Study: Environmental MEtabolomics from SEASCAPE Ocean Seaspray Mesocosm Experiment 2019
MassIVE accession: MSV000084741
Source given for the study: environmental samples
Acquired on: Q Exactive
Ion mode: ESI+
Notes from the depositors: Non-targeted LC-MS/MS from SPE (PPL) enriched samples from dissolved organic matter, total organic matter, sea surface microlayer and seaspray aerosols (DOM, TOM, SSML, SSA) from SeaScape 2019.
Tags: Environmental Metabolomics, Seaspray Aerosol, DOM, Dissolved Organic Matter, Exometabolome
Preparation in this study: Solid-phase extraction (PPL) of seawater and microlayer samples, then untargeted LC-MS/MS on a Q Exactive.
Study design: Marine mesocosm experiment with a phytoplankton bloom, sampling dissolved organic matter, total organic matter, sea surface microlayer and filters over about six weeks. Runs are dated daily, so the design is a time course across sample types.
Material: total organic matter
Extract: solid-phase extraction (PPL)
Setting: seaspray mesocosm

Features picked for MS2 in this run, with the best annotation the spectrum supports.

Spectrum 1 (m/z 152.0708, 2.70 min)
[110.060,3] C6H8NO+ (loss of C2H2O)
[124.076,1] C7H10NO+ (loss of CO)
[152.071,100] C8H10NO2+ (precursor)
Result: The ion is C8H10NO2+. Confidence 1.00.
Ranked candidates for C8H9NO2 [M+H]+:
14% Acetaminophen, CC(=O)Nc1ccc(O)cc1
86% other

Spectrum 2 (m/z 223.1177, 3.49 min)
[59.049,14] C3H7O+
[87.044,7] C4H7O2+
[89.059,6] C4H9O2+
[117.055,100] C5H9O3+
[163.112,5]
[223.114,19]
Result: C9H19O6+; most likely C9H18O6 as [M+H]+. No structure assigned. Likely class: Carboxylic acids and derivatives. Confidence 0.97.
Ranked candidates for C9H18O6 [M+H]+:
18% 2-[2-(2-hydroxyethoxy)ethoxy]ethyl 2-methoxyacetate, COCC(=O)OCCOCCOCCO
11% methyl 2-[2-[2-(2-hydroxyethoxy)ethoxy]ethoxy]acetate, COC(=O)COCCOCCOCCO
71% other

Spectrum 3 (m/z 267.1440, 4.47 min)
[59.049,11] C3H7O+
[89.060,18] C4H9O2+
[117.055,100] C5H9O3+
[133.086,7] C6H13O3+
[240.087,37]
Result: C11H23O7+; most likely C11H22O7 as [M+H]+. No structure assigned. Confidence 0.97.
Ranked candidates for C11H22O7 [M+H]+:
26% COC(=O)COCCOCCOCCOCCO
74% other

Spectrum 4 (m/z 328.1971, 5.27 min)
[59.049,6] C3H7O+
[89.060,22] C4H9O2+
[117.055,100] C5H9O3+
[133.086,13] C6H13O3+
Result: C13H30NO8+; most likely C13H26O8 as [M+NH4]+. No structure assigned. Likely class: Carboxylic acids and derivatives. Confidence 0.98.
Ranked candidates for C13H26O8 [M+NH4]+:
23% COC(=O)COCCOCCOCCOCCOCCO
77% other

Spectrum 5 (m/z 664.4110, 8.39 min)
[59.049,10] C3H7O+
[87.044,6] C4H7O2+
[89.059,30] C4H9O2+
[117.054,100] C5H9O3+
[122.071,5]
[133.086,15] C6H13O3+
Result: C29H62NO15+; most likely C29H58O15 as [M+NH4]+. No structure assigned. Confidence 0.96.
Ranked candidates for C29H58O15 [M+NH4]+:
17% CCOCCOCCOCCOCCOCCOCCOCCOCCOCCOCCOCCOCCOCC(=O)OC
5% CCOC(=O)CCOCCOCCOCCOCCOCCOCCOCCOCCOCCOCCOCCOCCO
78% other

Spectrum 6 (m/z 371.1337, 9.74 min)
[117.055,25] C5H9O3+
[133.028,9] C8H5O2+
[149.023,78] C8H5O3+
[163.039,77] C9H7O3+
[177.055,4] C10H9O3+
[189.055,14] C11H9O3+
[193.050,100] C10H9O4+
[207.065,31] C11H11O4+
[251.091,6] C13H15O5+
[255.086,42] C12H15O6+
[281.102,28] C14H17O6+ (loss of C3H6O3)
[283.081,16] C13H15O7+ (loss of C4H8O2)
[295.082,7] C14H15O7+ (loss of C3H8O2)
[295.118,22] C15H19O6+ (loss of C2H4O3)
[309.097,44] C15H17O7+ (loss of C2H6O2)
Result: C17H23O9+; most likely C17H22O9 as [M+H]+. No structure assigned. Likely class: Benzene and substituted derivatives. Confidence 0.92.

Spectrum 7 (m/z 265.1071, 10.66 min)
[149.023,57] C8H5O3+
[163.039,12] C9H7O3+
[189.055,17] C11H9O3+ (loss of C3H8O2)
[207.029,5] C10H7O5+ (loss of C4H10)
[207.065,100] C11H11O4+ (loss of C3H6O)
[225.076,7] C11H13O5+ (loss of C3H4)
[265.106,27] C14H17O5+ (precursor)
Result: The ion is C14H17O5+. Confidence 1.00.

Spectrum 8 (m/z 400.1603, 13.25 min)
[117.055,27] C5H9O3+
[149.023,12] C8H5O3+
[163.039,100] C9H7O3+
[193.050,20] C10H9O4+
[203.070,4] C12H11O3+
[207.065,33] C11H11O4+
[249.076,36] C13H13O5+
[267.086,24] C13H15O6+
[283.081,87] C13H15O7+
[293.102,32] C15H17O6+
Result: C18H26NO9+; most likely C18H22O9 as [M+NH4]+. No structure assigned. Confidence 0.94.

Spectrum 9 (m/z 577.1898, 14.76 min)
[129.052,10] C4H10NaO3+
[149.023,9] C8H5O3+
[163.039,9] C9H7O3+
[207.065,4] C11H11O4+
[217.086,21] C13H13O3+
[227.053,100] C8H12NaO6+
[228.056,7]
[255.047,9] C9H12NaO7+
[255.084,6] C10H16NaO6+
[283.081,14] C13H15O7+
[325.126,51] C14H22NaO7+
[326.129,8]
[351.144,23] C18H23O7+
[363.142,4] C17H24NaO7+
[373.128,4] C20H21O7+
[391.136,5] C18H24NaO8+
[461.141,10] C21H26NaO10+
Result: C26H34NaO13+; most likely C26H34O13 as [M+Na]+. No structure assigned. Likely class: Carboxylic acids and derivatives. Confidence 0.94.

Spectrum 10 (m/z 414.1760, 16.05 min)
[117.055,18] C5H9O3+
[149.023,11] C8H5O3+
[163.039,100] C9H7O3+
[193.050,5] C10H9O4+
[207.065,29] C11H11O4+
[249.076,26] C13H13O5+
[281.102,39] C14H17O6+
[283.081,80] C13H15O7+
[307.118,19] C16H19O6+
Result: C19H28NO9+; most likely C19H24O9 as [M+NH4]+. No structure assigned. Confidence 0.90.

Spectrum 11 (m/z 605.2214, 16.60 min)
[139.000,12] C4H4NaO4+
[149.023,25] C8H5O3+
[157.083,13] C6H14NaO3+
[193.049,14] C10H9O4+
[217.086,22] C13H13O3+
[255.084,100] C10H16NaO6+
[256.087,10]
[283.081,15] C13H15O7+
[351.145,26]
[353.157,28] C16H26NaO7+
[373.127,10]
[373.165,13] C21H25O6+
[377.123,13] C19H21O8+
[391.140,74] C20H23O8+
[391.176,23] C21H27O7+
[392.138,14]
[489.146,39]
[489.199,25]
Result: C28H38NaO13+; most likely C28H38O13 as [M+Na]+. No structure assigned. Confidence 0.90.

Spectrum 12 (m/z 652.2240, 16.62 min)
[59.049,9] C3H7O+
[117.055,68] C5H9O3+
[149.023,9] C8H5O3+
[163.039,100] C9H7O3+
[184.074,4]
[193.050,14] C10H9O4+
[207.065,9] C11H11O4+
[221.046,4]
[283.082,7] C13H15O7+
[309.097,72] C15H17O7+
[355.082,9] C19H15O7+
[417.118,6] C21H21O9+
[443.135,9]
[501.139,10] C25H25O11+
Result: C30H38NO15+; most likely C30H34O15 as [M+NH4]+. No structure assigned. Likely class: Carboxylic acids and derivatives. Confidence 0.99.

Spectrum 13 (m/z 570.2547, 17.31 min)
[69.070,16] C5H9+
[117.055,44] C5H9O3+
[149.023,46] C8H5O3+
[163.040,5]
[167.034,20] C8H7O4+
[207.065,7] C11H11O4+
[217.086,39] C13H13O3+
[235.097,37] C13H15O4+
[253.107,66] C13H17O5+
[303.160,5]
[307.120,5]
[321.169,100] C18H25O5+
[334.188,6]
Result: C27H40NO12+; most likely C27H36O12 as [M+NH4]+. No structure assigned. Confidence 0.76.

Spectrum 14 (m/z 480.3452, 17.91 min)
[86.096,12] C5H12N+
[104.107,100] C5H14NO+
[105.110,5]
[125.000,10] C2H6O4P+
[184.074,42] C5H15NO4P+
Result: The ion is C24H51NO6P+. Confidence 1.00.

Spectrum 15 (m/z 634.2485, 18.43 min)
[117.054,96] C5H9O3+
[149.023,100] C8H5O3+
[163.039,50] C9H7O3+
[184.073,15] C9H12O4+•
[185.060,18] C12H9O2+
[193.049,12] C10H9O4+
[203.070,13] C12H11O3+
[207.065,12] C11H11O4+
[217.086,52] C13H13O3+
[235.097,15] C13H15O4+
[249.076,34] C13H13O5+
[267.086,18] C13H15O6+
[283.081,25] C13H15O7+
[335.149,31] C18H23O6+
[351.143,19] C18H23O7+
[383.113,26] C21H19O7+
[401.122,27] C21H21O8+
[415.138,62] C22H23O8+
Result: C31H40NO13+; most likely C31H36O13 as [M+NH4]+. No structure assigned. Confidence 0.90.

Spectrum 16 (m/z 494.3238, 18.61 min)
[58.065,76] C3H8N+
[76.075,9] C3H10NO+
[81.070,6] C6H9+
[83.085,7] C6H11+
[95.085,10] C7H11+
[97.101,6] C7H13+
[104.107,7] C5H14NO+
[109.101,7] C8H13+
[135.117,5] C10H15+
[184.072,6] C5H15NO4P+
[322.311,4] C21H40NO+
[339.289,100] C21H39O3+
Result: C24H49NO7P+; most likely C24H48NO7P as [M+H]+. No structure assigned. Confidence 0.91.
Ranked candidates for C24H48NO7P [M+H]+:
12% CCCCCCCCC=CCCCCCCCC(=O)OCC(O)COP(=O)(O)OCCNC (in silico)
88% other

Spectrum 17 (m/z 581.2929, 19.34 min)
[139.000,7] C4H4NaO4+
[157.083,11] C6H14NaO3+
[237.073,22] C10H14NaO5+
[255.084,100] C10H16NaO6+
[349.199,18] C18H30NaO5+
[353.085,38] C14H18NaO9+
[353.157,40] C16H26NaO7+
[367.209,28] C18H32NaO6+
[371.168,22] C16H28NaO8+
[465.209,36] C22H34NaO9+
[469.168,19] C20H30NaO11+
[519.240,4]
[537.268,4]
Result: C28H46NaO11+; most likely C28H46O11 as [M+Na]+. No structure assigned. Confidence 0.97.

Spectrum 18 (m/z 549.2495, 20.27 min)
[488.220,4]
[489.229,21] C31H29N4O2+ (loss of C2H4O2)
[507.238,7] C31H31N4O3+ (loss of C2H2O)
[516.216,6]
[521.257,7] C32H33N4O3+ (loss of CO)
[531.140,6]
[531.174,7]
[531.239,100] C33H31N4O3+ (loss of H2O)
Result: C33H33N4O4+; most likely C33H32N4O4 as [M+H]+. No structure assigned. Confidence 0.91.
Ranked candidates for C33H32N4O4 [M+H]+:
18% C=Cc1c(C)c2cc3nc4c5c6[nH]c(cc7nc(cc1[nH]2)C(C)=C7CC)c(C)c6C(=O)OC5(O)C(=O)CCC4C3C
82% other

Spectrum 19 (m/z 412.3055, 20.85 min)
[57.069,9] C4H9+
[59.049,8] C3H7O+
[71.086,15] C5H11+
[85.101,24] C6H13+
[109.101,5] C8H13+
[117.055,100] C5H9O3+
[121.065,11] C8H9O+
[133.065,13] C9H9O+
[135.080,9] C9H11O+
[149.096,13] C10H13O+
[177.091,8] C11H13O2+
[328.085,6]
Result: The ion is C23H42NO5+. Confidence 0.95.

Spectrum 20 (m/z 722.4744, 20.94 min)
[86.096,16] C5H12N+
[125.000,10] C2H6O4P+
[184.073,100] C5H15NO4P+
Result: phosphatidylcholine; PC 32:6; C40H68NO8P; [M+H]+. Sum composition; the individual chains are not resolved.

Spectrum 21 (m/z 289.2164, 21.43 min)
[151.075,5] C9H11O2+
[177.092,4] C11H13O2+
[191.107,100] C12H15O2+ (loss of C7H14)
[193.122,13] C12H17O2+ (loss of C7H12)
[219.138,29] C14H19O2+ (loss of C5H10)
[279.022,4]
[289.217,26] C19H29O2+ (precursor)
Result: The ion is C19H29O2+. Confidence 1.00.

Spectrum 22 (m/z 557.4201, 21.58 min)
[81.070,80] C6H9+
[93.070,62] C7H9+
[95.085,94] C7H11+
[109.101,65] C8H13+
[119.085,52] C9H11+
[121.101,81] C9H13+
[133.101,76] C10H13+
[135.117,100] C10H15+
[145.101,63] C11H13+
[147.117,92] C11H15+
[149.133,57] C11H17+
[159.117,58] C12H15+
[173.133,66] C13H17+
[175.148,52] C13H19+
[187.148,57] C14H19+
[215.179,59] C16H23+
[465.373,69] C32H49O2+ (loss of C3H8O3)
[557.422,96] C35H57O5+ (precursor)
Result: The ion is C35H57O5+. Confidence 0.98.

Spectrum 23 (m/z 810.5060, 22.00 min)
[79.054,53] C6H7+
[81.070,35] C6H9+
[91.054,100] C7H7+
[93.070,63] C7H9+
[95.085,37] C7H11+
[105.070,50] C8H9+
[107.086,25] C8H11+
[117.070,67] C9H9+
[119.085,62] C9H11+
[121.101,23] C9H13+
[129.070,29] C10H9+
[131.086,70] C10H11+
[133.101,34] C10H13+
[143.085,18] C11H11+
[145.101,48] C11H13+
[157.101,17] C12H13+
[159.117,26] C12H15+
[184.074,31] C5H15NO4P+
Result: The ion is C47H73NO8P+. Confidence 0.97.

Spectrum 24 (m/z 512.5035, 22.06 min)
[60.044,4] C2H6NO+
[81.070,5] C6H9+
[95.085,8] C7H11+
[109.101,5] C8H13+
[226.253,5] C15H32N+
[238.253,39] C16H32N+
[256.264,100] C16H34NO+
[476.483,5] C32H62NO+ (loss of 2 H2O)
[494.493,23] C32H64NO2+ (loss of H2O)
Result: C32H66NO3+; most likely C32H65NO3 as [M+H]+. No structure assigned. Confidence 0.92.

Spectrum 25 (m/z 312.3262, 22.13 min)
[69.069,1] C5H9+
[74.060,1] C3H8NO+
[88.076,3] C4H10NO+
[102.091,2] C5H12NO+
[116.107,1] C6H14NO+
[312.326,100] C20H42NO+ (precursor)
Result: C20H42NO+; most likely C20H41NO as [M+H]+. No structure assigned. Likely class: Fatty Acyls. Confidence 0.99.
Ranked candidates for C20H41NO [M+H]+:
50% Icosanamide, CCCCCCCCCCCCCCCCCCCC(N)=O
4% 3,7,11,15-tetramethylhexadecanamide, CC(C)CCCC(C)CCCC(C)CCCC(C)CC(N)=O
46% other

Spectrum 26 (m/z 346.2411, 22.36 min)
[82.066,8]
[124.006,6] C2H6NO3S+
[138.022,9] C3H8NO3S+
[150.022,20] C4H8NO3S+
[264.269,100] C18H34N+ (loss of H2O3S)
[346.241,72] C18H36NO3S+ (precursor)
Result: The ion is C18H36NO3S+. Confidence 0.97.

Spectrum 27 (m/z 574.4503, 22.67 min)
[69.070,7] C5H9+
[81.070,11] C6H9+
[82.065,5] C5H8N+
[83.085,8] C6H11+
[95.086,9] C7H11+
[97.101,8] C7H13+
[107.085,5] C8H11+
[109.101,10] C8H13+
[124.007,33] C2H6NO3S+
[150.022,15] C4H8NO3S+
[240.232,9] C15H30NO+
[252.269,12] C17H34N+
[264.269,88] C18H34N+
[320.227,7] C16H34NO3S+
[334.241,100] C17H36NO3S+
[346.241,62] C18H36NO3S+
[352.255,15]
[556.460,8]
Result: C32H64NO5S+; most likely C32H63NO5S as [M+H]+. No structure assigned. Confidence 0.95.
Ranked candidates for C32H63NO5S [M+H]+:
43% CCCCCCCCCCCCCC=CC(O)C(CS(=O)(=O)O)NC(=O)CCCCCCCCCCCCC
4% CCCCCC=CCCCCCCCC(=O)NC(CS(=O)(=O)O)C(O)CCCCCCCCCCCCCC
53% other

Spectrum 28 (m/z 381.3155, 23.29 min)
[69.070,8] C5H9+
[81.070,12] C6H9+
[81.895,1]
[95.085,2] C7H11+
[100.894,2]
[107.049,3] C7H7O+
[111.117,10] C8H15+
[133.101,2] C10H13+
[137.944,1]
[142.175,1]
[243.726,2]
[258.278,1]
[263.204,3]
[271.206,4] C19H27O+
[298.004,1]
[325.070,2]
[339.083,2]
[381.315,100] C27H41O+ (precursor)
Result: The ion is C27H41O+. Confidence 1.00.
Ranked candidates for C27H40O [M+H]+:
11% CC(C)CC=CC(C)C1CCC2C3C(=O)C=C4C=CCCC4(C)C3CCC12C (in silico)
4% CC(C)=CCCC(C)C1CCC2C3C=CC4=CC(=O)CCC4(C)C3CCC12C
85% other

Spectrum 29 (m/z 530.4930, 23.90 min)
[60.044,18] C2H6NO+
[81.070,56] C6H9+
[95.085,44] C7H11+
[105.070,25] C8H9+
[109.101,21] C8H13+
[119.085,19] C9H11+
[131.085,22] C10H11+
[133.101,18] C10H13+
[145.101,39] C11H13+
[147.117,16] C11H15+
[159.117,40] C12H15+
[173.133,21] C13H17+
[231.210,21] C17H27+
[256.263,79] C16H34NO+
[257.226,100] C19H29+
[274.253,96] C19H32N+
[275.237,15] C19H31O+
[292.263,45] C19H34NO+
Result: The ion is C35H64NO2+. Confidence 0.96.

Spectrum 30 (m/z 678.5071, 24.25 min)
[86.096,21] C5H12N+
[125.000,13] C2H6O4P+
[184.073,100] C5H15NO4P+
Result: PC 28:0, C36H72NO8P, [M+H]+; phosphatidylcholine by its class-specific fragments.

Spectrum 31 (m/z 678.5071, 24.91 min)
[86.096,19] C5H12N+
[125.000,13] C2H6O4P+
[184.074,100] C5H15NO4P+
Result: PC 28:0, C36H72NO8P, [M+H]+; phosphatidylcholine by its class-specific fragments.
